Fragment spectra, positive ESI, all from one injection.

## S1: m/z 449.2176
strong (>30%): 285.148 [C18H21O3+ (loss of C6H12O5)] 331.155 [C19H23O5+ (loss of C5H10O3)] 417.191 [C23H29O7+ (loss of CH4O)]
medium (5-30%): 107.085 [C8H11+] 303.160 [C18H23O4+ (loss of C6H10O4)] 313.144 [C19H21O4+ (loss of C5H12O4)] 353.173 [C22H25O4+ (loss of C2H8O4)] 381.168 [C23H25O5+ (loss of CH8O3)] 389.196 [C22H29O6+ (loss of C2H4O2)] 399.180 [C23H27O6+ (loss of CH6O2)] 449.218 [C24H33O8+ precursor]
weak (<5%): 241.158 [C17H21O+] 267.138 [C18H19O2+ (loss of C6H14O6)] 371.185 [C22H27O5+ (loss of C2H6O3)]
Interpretation: Likely formula C24H32O8 ([M+H]+, ion C24H33O8+). Retention time: 9.4 min.

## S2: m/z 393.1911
strong (>30%): 213.128 [C15H17O+ (loss of C6H12O6)] 241.122 [C16H17O2+ (loss of C5H12O5)] 255.137 [C17H19O2+ (loss of C4H10O5)] 273.148 [C17H21O3+ (loss of C4H8O4)] 283.133 [C18H19O3+ (loss of C3H10O4)] 297.147 [C19H21O3+ (loss of C2H8O4)] 301.143 [C18H21O4+ (loss of C3H8O3)] 315.158 [C19H23O4+ (loss of C2H6O3)] 333.169 [C19H25O5+ (loss of C2H4O2)] 343.152 [C20H23O5+ (loss of CH6O2)] 347.186 [C20H27O5+ (loss of CH2O2)] 361.163 [C20H25O6+ (loss of CH4O)] 375.181 [C21H27O6+ (loss of H2O)] 393.190 [C21H29O7+ precursor]
Interpretation: The ion is C21H29O7+. Retention time: 8.8 min.

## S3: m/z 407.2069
strong (>30%): 107.086 [C8H11+] 171.117 [C13H15+] 187.112 [C13H15O+] 241.159 [C17H21O+ (loss of C5H10O6)] 255.138 [C17H19O2+ (loss of C5H12O5)] 269.154 [C18H21O2+ (loss of C4H10O5)] 297.149 [C19H21O3+ (loss of C3H10O4)] 311.163 [C20H23O3+ (loss of C2H8O4)] 315.159 [C19H23O4+ (loss of C3H8O3)] 329.175 [C20H25O4+ (loss of C2H6O3)] 357.171 [C21H25O5+ (loss of CH6O2)] 375.181 [C21H27O6+ (loss of CH4O)] 389.198 [C22H29O6+ (loss of H2O)] 407.208 [C22H31O7+ precursor]
Interpretation: Likely formula C22H30O7 ([M+H]+, ion C22H31O7+). Retention time: 8.8 min.

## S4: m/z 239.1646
strong (>30%): 161.133 [C12H17+ (loss of C2H6O3)] 179.143 [C12H19O+ (loss of C2H4O2)] 189.127 [C13H17O+ (loss of CH6O2)] 207.138 [C13H19O2+ (loss of CH4O)] 221.154 [C14H21O2+ (loss of H2O)] 239.164 [C14H23O3+ precursor]
medium (5-30%): 81.070 [C6H9+ (loss of C8H14O3)] 95.049 [C6H7O+ (loss of C8H16O2)] 95.086 [C7H11+ (loss of C7H12O3)] 105.070 [C8H9+ (loss of C6H14O3)] 119.086 [C9H11+ (loss of C5H12O3)] 121.101 [C9H13+ (loss of C5H10O3)] 133.101 [C10H13+ (loss of C4H10O3)] 147.117 [C11H15+ (loss of C3H8O3)]
Interpretation: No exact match. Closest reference: Methyl jasmonate, CCC=CCC1C(=O)CCC1CC(=O)OC ([M+H]+ 225.1485), shifted by +14.0157 (+CH2). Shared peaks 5, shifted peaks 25. Likely C14H22O3, observed as [M+H]+. Suggests one more CH2 (methylated form or homolog). The formula is firmer than the structure. Retention time: 9.4 min.

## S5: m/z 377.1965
strong (>30%): 215.143 [C15H19O+ (loss of C6H10O5)] 239.143 [C17H19O+ (loss of C4H10O5)] 243.138 [C16H19O2+ (loss of C5H10O4)] 257.153 [C17H21O2+ (loss of C4H8O4)] 281.154 [C19H21O2+ (loss of C2H8O4)] 285.149 [C18H21O3+ (loss of C3H8O3)] 299.165 [C19H23O3+ (loss of C2H6O3)] 317.175 [C19H25O4+ (loss of C2H4O2)] 327.161 [C20H23O4+ (loss of CH6O2)] 345.170 [C20H25O5+ (loss of CH4O)] 359.186 [C21H27O5+ (loss of H2O)] 377.197 [C21H29O6+ precursor]
medium (5-30%): 133.101 [C10H13+] 159.117 [C12H15+]
Interpretation: The ion is C21H29O6+. Retention time: 9.3 min.

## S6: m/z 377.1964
strong (>30%): 173.096 [C12H13O+] 271.169 [C18H23O2+ (loss of C3H6O4)] 281.154 [C19H21O2+ (loss of C2H8O4)] 285.149 [C18H21O3+ (loss of C3H8O3)] 299.164 [C19H23O3+ (loss of C2H6O3)] 317.176 [C19H25O4+ (loss of C2H4O2)] 345.166 359.185 [C21H27O5+ (loss of H2O)] 377.198 [C21H29O6+ precursor]
medium (5-30%): 145.101 [C11H13+] 159.117 [C12H15+] 211.149 [C16H19+ (loss of C5H10O6)] 239.143 [C17H19O+ (loss of C4H10O5)] 327.158 [C20H23O4+ (loss of CH6O2)]
Interpretation: Likely formula C21H28O6 ([M+H]+, ion C21H29O6+). Retention time: 9.0 min.

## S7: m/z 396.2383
strong (>30%): 283.169 [C19H23O2+ (loss of C2H11NO4)] 315.196 [C20H27O3+ (loss of CH7NO3)] 329.174 [C20H25O4+ (loss of CH9NO2)] 343.189 [C21H27O4+ (loss of 2 H2O + NH3)] 347.187 [C20H27O5+ (loss of CH7NO)] 361.202 [C21H29O5+ (loss of H2O + NH3)]
medium (5-30%): 269.153 [C18H21O2+ (loss of C3H13NO4)] 301.143 [C18H21O4+ (loss of C3H13NO2)] 301.180 [C19H25O3+ (loss of C2H9NO3)] 319.152 [C18H23O5+ (loss of C3H11NO)] 347.149 361.164 379.170 379.217
Interpretation: Likely formula C21H30O6 ([M+NH4]+, ion C21H34NO6+). Retention time: 8.8 min.

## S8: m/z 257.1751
strong (>30%): 161.133 [C12H17+ (loss of C2H8O4)] 179.143 [C12H19O+ (loss of C2H6O3)] 207.138 [C13H19O2+ (loss of CH6O2)]
medium (5-30%): 81.070 [C6H9+ (loss of C8H16O4)] 95.086 [C7H11+ (loss of C7H14O4)] 105.070 [C8H9+ (loss of C6H16O4)] 119.086 [C9H11+ (loss of C5H14O4)] 123.080 [C8H11O+ (loss of C6H14O3)] 133.102 [C10H13+ (loss of C4H12O4)] 147.117 [C11H15+ (loss of C3H10O4)] 171.117 [C13H15+ (loss of CH10O4)] 189.128 [C13H17O+ (loss of CH8O3)] 225.149 [C13H21O3+ (loss of CH4O)] 239.164 [C14H23O3+ (loss of H2O)]
Interpretation: Likely formula C14H24O4 ([M+H]+, ion C14H25O4+). Retention time: 9.4 min.

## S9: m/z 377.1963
strong (>30%): 239.143 [C17H19O+ (loss of C4H10O5)] 281.153 [C19H21O2+ (loss of C2H8O4)] 285.149 [C18H21O3+ (loss of C3H8O3)] 299.164 [C19H23O3+ (loss of C2H6O3)] 317.175 [C19H25O4+ (loss of C2H4O2)] 327.159 [C20H23O4+ (loss of CH6O2)] 345.168 [C20H25O5+ (loss of CH4O)] 359.185 [C21H27O5+ (loss of H2O)] 377.197 [C21H29O6+ precursor]
medium (5-30%): 171.117 [C13H15+] 187.112 [C13H15O+ (loss of C8H14O5)] 225.128 [C16H17O+ (loss of C5H12O5)] 257.153 [C17H21O2+ (loss of C4H8O4)] 331.190 [C20H27O4+ (loss of CH2O2)]
Interpretation: Likely formula C21H28O6 ([M+H]+, ion C21H29O6+). Retention time: 8.9 min.

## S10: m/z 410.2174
strong (>30%): 315.159 [C19H23O4+ (loss of C2H9NO3)] 333.169 [C19H25O5+ (loss of C2H7NO2)] 375.180 [C21H27O6+ (loss of H2O + NH3)] 393.191 [C21H29O7+ (loss of NH3)]
medium (5-30%): 237.127 245.117 [C15H17O3+ (loss of C6H15NO4)] 255.137 283.133 [C18H19O3+ (loss of C3H13NO4)] 297.148 [C19H21O3+ (loss of C2H11NO4)] 301.143 [C18H21O4+ (loss of C3H11NO3)] 329.138 [C19H21O5+ (loss of C2H11NO2)] 343.154 [C20H23O5+ (loss of CH9NO2)] 347.186 [C20H27O5+ (loss of CH5NO2)] 361.163 [C20H25O6+ (loss of CH7NO)]
Interpretation: Likely formula C21H28O7 ([M+NH4]+, ion C21H32NO7+). Retention time: 8.8 min.

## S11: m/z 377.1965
strong (>30%): 145.101 [C11H13+] 239.143 [C17H19O+ (loss of C4H10O5)] 257.153 [C17H21O2+ (loss of C4H8O4)] 271.169 [C18H23O2+ (loss of C3H6O4)] 285.148 [C18H21O3+ (loss of C3H8O3)] 299.164 [C19H23O3+ (loss of C2H6O3)] 317.174 [C19H25O4+ (loss of C2H4O2)] 327.160 [C20H23O4+ (loss of CH6O2)] 345.170 [C20H25O5+ (loss of CH4O)] 359.184 [C21H27O5+ (loss of H2O)] 377.196 [C21H29O6+ precursor]
medium (5-30%): 171.117 [C13H15+] 211.112 [C15H15O+ (loss of C6H14O5)] 331.191 [C20H27O4+ (loss of CH2O2)]
Interpretation: Likely formula C21H28O6 ([M+H]+, ion C21H29O6+). Retention time: 9.1 min.

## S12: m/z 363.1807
strong (>30%): 225.127 [C16H17O+ (loss of C4H10O5)] 257.154 [C17H21O2+ (loss of C3H6O4)] 285.148 [C18H21O3+ (loss of C2H6O3)] 331.154 [C19H23O5+ (loss of CH4O)] 345.169 [C20H25O5+ (loss of H2O)] 363.180 [C20H27O6+ precursor]
medium (5-30%): 229.123 [C15H17O2+ (loss of C5H10O4)] 243.138 [C16H19O2+ (loss of C4H8O4)] 271.133 [C17H19O3+ (loss of C3H8O3)] 271.169 [C18H23O2+ (loss of C2H4O4)] 303.158 [C18H23O4+ (loss of C2H4O2)] 313.143 [C19H21O4+ (loss of CH6O2)] 317.174 [C19H25O4+ (loss of CH2O2)] 345.208
Interpretation: Likely formula C20H26O6 ([M+H]+, ion C20H27O6+). Retention time: 8.8 min.

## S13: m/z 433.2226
strong (>30%): 111.044 [C6H7O2+] 215.128 [C11H19O4+] 273.170 [C14H25O5+ (loss of C10H8O2)]
medium (5-30%): 115.076 [C6H11O2+] 119.086 [C9H11+] 129.055 [C6H9O3+] 135.080 [C9H11O+] 143.070 [C7H11O3+] 147.065 [C6H11O4+] 157.102 [C12H13+] 201.112 [C10H17O4+] 267.139 [C18H19O2+ (loss of C6H14O5)] 341.176 [C21H25O4+ (loss of C3H8O3)] 415.210 [C24H31O6+ (loss of H2O)]
Interpretation: The ion is C24H33O7+. Retention time: 9.2 min.

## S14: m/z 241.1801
strong (>30%): 133.101 149.133 [C11H17+ (loss of C3H8O3)] 187.148 [C14H19+ (loss of 3 H2O)] 223.169 [C14H23O2+ (loss of H2O)]
medium (5-30%): 81.070 [C6H9+ (loss of C8H16O3)] 93.070 [C7H9+ (loss of C7H16O3)] 95.086 [C7H11+ (loss of C7H14O3)] 107.086 [C8H11+ (loss of C6H14O3)] 109.101 [C8H13+ (loss of C6H12O3)] 121.101 [C9H13+ (loss of C5H12O3)] 163.148 [C12H19+ (loss of C2H6O3)] 177.163 [C13H21+ (loss of CH2O2 + H2O)] 205.159 [C14H21O+ (loss of 2 H2O)] 241.181 [C14H25O3+ precursor]
Interpretation: Level 3: related to FA 18:2;O, with -C4H8 (-56.0626 Da). (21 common, 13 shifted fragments) Likely C14H24O3, observed as [M+H]+. The scaffold is a hypothesis. Retention time: 9.3 min.

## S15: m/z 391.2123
strong (>30%): 149.023 [C8H5O3+] 391.213 [C22H31O6+ precursor]
medium (5-30%): 121.102 [C9H13+] 133.101 [C10H13+] 157.102 [C12H13+] 159.117 [C12H15+] 183.116 [C14H15+] 225.127 [C16H17O+ (loss of C6H14O5)] 299.164 [C19H23O3+ (loss of C3H8O3)] 313.143 [C19H21O4+ (loss of C3H10O2)] 313.180 [C20H25O3+ (loss of C2H6O3)] 341.176 [C21H25O4+ (loss of CH6O2)] 359.185 [C21H27O5+ (loss of CH4O)] 373.200 [C22H29O5+ (loss of H2O)]
Interpretation: The ion is C22H31O6+. Retention time: 9.0 min.

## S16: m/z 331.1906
strong (>30%): 109.101 [C8H13+] 111.117 [C8H15+] 159.081 [C11H11O+ (loss of C9H16O3)] 313.179 [C20H25O3+ (loss of H2O)] 331.190 [C20H27O4+ precursor]
medium (5-30%): 183.117 [C14H15+ (loss of C6H12O4)] 185.096 [C13H13O+ (loss of C7H14O3)] 203.071 [C12H11O3+ (loss of C8H16O)] 211.113 [C15H15O+ (loss of C5H12O3)] 225.165 267.174 [C19H23O+ (loss of CH2O2 + H2O)] 269.189 [C19H25O+ (loss of CH2O3)] 271.168 [C18H23O2+ (loss of C2H4O2)] 285.185 [C19H25O2+ (loss of CH2O2)]
Interpretation: The ion is C20H27O4+. Retention time: 9.0 min.

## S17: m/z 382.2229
strong (>30%): 187.148 [C14H19+ (loss of C6H13NO6)] 243.174 [C17H23O+ (loss of C3H9NO5)] 287.164 [C18H23O3+ (loss of C2H9NO3)] 333.169 [C19H25O5+ (loss of CH7NO)]
medium (5-30%): 173.133 [C13H17+] 185.133 [C14H17+ (loss of C6H15NO6)] 225.164 [C17H21+ (loss of C3H11NO6)] 227.179 [C17H23+ (loss of C3H9NO6)] 259.170 [C17H23O2+ (loss of C3H9NO4)] 275.201 [C18H27O2+ (loss of C2H5NO4)] 315.158 [C19H23O4+ (loss of CH9NO2)] 319.191 [C19H27O4+ (loss of CH5NO2)] 347.186 [C20H27O5+ (loss of H2O + NH3)] 365.197 [C20H29O6+ (loss of NH3)]
Interpretation: Likely formula C20H28O6 ([M+NH4]+, ion C20H32NO6+). Retention time: 9.2 min.

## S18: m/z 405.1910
strong (>30%): 405.189 [C22H29O7+ precursor]
medium (5-30%): 157.101 [C12H13+] 197.133 [C15H17+] 225.128 [C16H17O+ (loss of C6H12O6)] 239.143 [C17H19O+ (loss of C5H10O6)] 253.122 [C17H17O2+ (loss of C5H12O5)] 267.137 [C18H19O2+ (loss of C4H10O5)] 281.153 [C19H21O2+ (loss of C3H8O5)] 313.143 [C19H21O4+ (loss of C3H8O3)] 327.160 [C20H23O4+ (loss of C2H6O3)] 327.194 [C21H27O3+ (loss of CH2O4)] 345.170 [C20H25O5+ (loss of C2H4O2)] 373.204 387.179 [C22H27O6+ (loss of H2O)]
Interpretation: Likely formula C22H28O7 ([M+H]+, ion C22H29O7+). Retention time: 8.8 min.

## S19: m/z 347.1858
strong (>30%): 269.153 [C18H21O2+ (loss of C2H6O3)] 287.163 [C18H23O3+ (loss of C2H4O2)] 315.158 [C19H23O4+ (loss of CH4O)] 329.175 [C20H25O4+ (loss of H2O)] 347.185 [C20H27O5+ precursor]
medium (5-30%): 95.086 [C7H11+] 119.085 [C9H11+] 157.101 [C12H13+ (loss of C8H14O5)] 185.133 [C14H17+ (loss of C6H10O5)] 199.111 [C14H15O+ (loss of C6H12O4)] 227.143 [C16H19O+ (loss of C4H8O4)] 241.159 [C17H21O+ (loss of C3H6O4)] 255.138 [C17H19O2+ (loss of C3H8O3)] 301.180 [C19H25O3+ (loss of CH2O2)]
Interpretation: The ion is C20H27O5+. Retention time: 9.2 min.

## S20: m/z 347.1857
strong (>30%): 269.154 [C18H21O2+ (loss of C2H6O3)] 273.184 [C18H25O2+ (loss of C2H2O3)] 283.168 [C19H23O2+ (loss of CH2O2 + H2O)] 287.163 [C18H23O3+ (loss of C2H4O2)] 301.179 [C19H25O3+ (loss of CH2O2)] 315.158 [C19H23O4+ (loss of CH4O)] 329.175 [C20H25O4+ (loss of H2O)] 347.186 [C20H27O5+ precursor]
medium (5-30%): 171.117 [C13H15+ (loss of C7H12O5)] 199.112 [C14H15O+ (loss of C6H12O4)] 223.148 [C17H19+ (loss of C3H8O5)] 241.159 [C17H21O+ (loss of C3H6O4)] 255.138 [C17H19O2+ (loss of C3H8O3)] 287.128 [C17H19O4+ (loss of C3H8O)]
Interpretation: The ion is C20H27O5+. Retention time: 8.8 min.

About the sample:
Source given for the study: environmental samples
Instrument: Q Exactive
Run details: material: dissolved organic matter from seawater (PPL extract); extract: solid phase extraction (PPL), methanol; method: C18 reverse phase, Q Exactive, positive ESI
Dataset: Lab ETNP 2017 and 2018
Tags: DOM, marine metabolomes
